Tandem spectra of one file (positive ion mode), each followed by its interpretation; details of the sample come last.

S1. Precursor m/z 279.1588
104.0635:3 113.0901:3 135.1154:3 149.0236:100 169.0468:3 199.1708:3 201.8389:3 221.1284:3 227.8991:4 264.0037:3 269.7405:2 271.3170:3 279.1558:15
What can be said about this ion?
C16H23O4+; most likely C16H22O4 as [M+H]+. No structure assigned. Likely class: Benzene and substituted derivatives. (p = 0.90). Retention 24.5 min.
Assigned peaks: m/z 149.0236 C8H5O3+ (C8H18O lost)
Chance of each structure for C16H22O4 [M+H]+: Dibutyl phthalate, CCCCOC(=O)c1ccccc1C(=O)OCCCC, p=0.21; Diisobutyl phthalate, CC(C)COC(=O)c1ccccc1C(=O)OCC(C)C, p=0.08; Octyl hydrogen phthalate, CCCCCCCCOC(=O)c1ccccc1C(=O)O, p=0.06; something else, p=0.65

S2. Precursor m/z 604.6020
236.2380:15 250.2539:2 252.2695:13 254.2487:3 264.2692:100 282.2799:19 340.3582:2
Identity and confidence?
Head-group and chain ions give ceramide: Cer 18:1;O2/22:0, C40H79NO3, [M+H-H2O]+. Retention 24.7 min.
Assigned peaks: m/z 236.2380 C16H30N+; m/z 252.2695 C17H34N+; m/z 264.2692 C18H34N+; m/z 282.2799 C18H36NO+

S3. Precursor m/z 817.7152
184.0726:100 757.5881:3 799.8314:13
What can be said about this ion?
sphingomyelin; SM 42:0;O2; C47H97N2O6P; [M+H]+. Only the total of carbons and double bonds is known. Retention 24.8 min.

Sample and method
Source: Homo sapiens
Acquired on: LTQ Orbitrap Velos
Time: 8 h
Material: hepatocarcinoma cell line cells
Treatment: Ebola virus infection
Method: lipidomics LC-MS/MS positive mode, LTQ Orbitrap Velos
Extract: chloroform/methanol lipid phase (MPLEx)
Project: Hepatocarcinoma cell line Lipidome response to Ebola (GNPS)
Keywords: omics, lipidomics, Ebola
